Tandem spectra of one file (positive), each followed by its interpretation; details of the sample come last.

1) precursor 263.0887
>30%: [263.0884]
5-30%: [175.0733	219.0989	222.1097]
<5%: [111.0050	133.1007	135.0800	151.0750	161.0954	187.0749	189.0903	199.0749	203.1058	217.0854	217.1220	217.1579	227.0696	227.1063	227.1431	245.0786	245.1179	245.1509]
Assigned ions: 245.0786 C12H14NaO4+, 219.0989 C11H16NaO3+, 175.0733 C9H12NaO2+, 111.0050 C3H4NaO3+. Ion formula C12H16NaO5+; adduct and structure open. Confidence 0.95. Retention 656 s.

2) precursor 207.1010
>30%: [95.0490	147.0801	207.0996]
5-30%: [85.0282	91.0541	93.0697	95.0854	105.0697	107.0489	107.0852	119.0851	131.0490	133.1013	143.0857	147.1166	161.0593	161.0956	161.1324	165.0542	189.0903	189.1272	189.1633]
Not annotated. Retention 667 s.

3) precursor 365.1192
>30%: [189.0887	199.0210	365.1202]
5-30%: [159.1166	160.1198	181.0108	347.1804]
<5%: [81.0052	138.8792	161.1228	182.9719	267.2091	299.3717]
Assigned ions: 199.0210 C6H8NaO6+, 189.0887 C10H14NaO2+, 181.0108 C6H6NaO5+, 159.1166 C12H15+. Ion C16H22NaO8+, likely [M+Na]+ of C16H22O8; structure open. Confidence 0.95. Retention 658 s.

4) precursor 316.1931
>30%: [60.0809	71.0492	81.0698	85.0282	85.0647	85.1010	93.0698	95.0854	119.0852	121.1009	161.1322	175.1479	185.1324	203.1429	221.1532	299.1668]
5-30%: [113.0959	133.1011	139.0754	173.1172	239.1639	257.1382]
Peaks explained: 299.1668 C16H27O3S+, 221.1532 C14H21O2+, 203.1429 C14H19O+, 161.1322 C12H17+, 85.1010 C6H13+, 85.0282 C4H5O2+. Tentative composition C16H30NO3S+. Confidence 0.78. Retention 670 s.

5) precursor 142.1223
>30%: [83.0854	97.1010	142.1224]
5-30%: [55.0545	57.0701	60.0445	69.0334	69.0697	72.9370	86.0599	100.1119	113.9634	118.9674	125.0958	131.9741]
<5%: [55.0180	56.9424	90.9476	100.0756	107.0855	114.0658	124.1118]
Fragments: 97.1010 C7H13+, 83.0854 C6H11+. Ion formula C8H16NO+; adduct and structure open. Confidence 0.99. Retention 665 s.

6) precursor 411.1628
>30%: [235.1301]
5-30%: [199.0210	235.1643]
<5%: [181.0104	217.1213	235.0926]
Fragments: 235.1301 C12H20NaO3+, 217.1213 C14H17O2+, 199.0210 C6H8NaO6+. Ion C18H28NaO9+, likely [M+Na]+ of C18H28O9; structure open. Confidence 0.98. Retention 666 s.

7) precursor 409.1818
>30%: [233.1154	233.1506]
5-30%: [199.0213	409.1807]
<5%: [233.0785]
Assigned ions: 233.1506 C13H22NaO2+, 233.1154 C12H18NaO3+, 199.0213 C6H8NaO6+. Ion C19H30NaO8+, likely [M+Na]+ of C19H30O8; structure open. Confidence 0.94. Retention 659 s.

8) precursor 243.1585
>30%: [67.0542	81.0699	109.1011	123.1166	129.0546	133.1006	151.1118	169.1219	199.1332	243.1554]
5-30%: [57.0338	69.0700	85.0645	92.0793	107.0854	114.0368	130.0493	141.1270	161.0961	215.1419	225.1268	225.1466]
No annotation. Retention 660 s.

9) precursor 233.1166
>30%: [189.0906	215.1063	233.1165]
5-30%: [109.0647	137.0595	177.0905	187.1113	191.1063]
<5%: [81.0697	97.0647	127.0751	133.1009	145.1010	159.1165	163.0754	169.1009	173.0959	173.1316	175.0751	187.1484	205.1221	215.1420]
Peaks explained: 215.1063 C14H15O2+, 191.1063 C12H15O2+, 189.0906 C12H13O2+, 187.1113 C13H15O+, 177.0905 C11H13O2+, 137.0595 C8H9O2+. Ion formula C14H17O3+; adduct and structure open. Confidence 1.00. Retention 657 s.

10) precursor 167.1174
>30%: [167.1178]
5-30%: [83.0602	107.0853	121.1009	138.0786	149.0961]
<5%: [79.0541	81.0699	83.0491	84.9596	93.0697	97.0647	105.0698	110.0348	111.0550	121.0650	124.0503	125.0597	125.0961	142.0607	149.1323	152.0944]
Assigned ions: 107.0853 C8H11+, 93.0697 C7H9+, 83.0602 C4H7N2+. Ion C9H15N2O+, likely [M+H]+ of C9H14N2O; structure open. Confidence 0.94. Retention 660 s.
Candidates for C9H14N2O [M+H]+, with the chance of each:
CCC(C)c1nccnc1OC (0.30)
other (0.70)

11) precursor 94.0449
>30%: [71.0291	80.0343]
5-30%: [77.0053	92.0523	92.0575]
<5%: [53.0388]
Unknown. Retention 657 s.

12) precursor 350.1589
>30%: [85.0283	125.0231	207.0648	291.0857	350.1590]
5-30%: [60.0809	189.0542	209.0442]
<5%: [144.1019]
Fragments: 291.0857 C15H15O6+, 207.0648 C11H11O4+, 85.0283 C4H5O2+. Ion formula C18H24NO6+; adduct and structure open. Confidence 0.99. Retention 670 s.

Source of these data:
Organism or sample type: Homo sapiens
Run details: treatment: smokers; method: LC-MS/MS positive, data-dependent MS2 setting IE2; material: urine
Title: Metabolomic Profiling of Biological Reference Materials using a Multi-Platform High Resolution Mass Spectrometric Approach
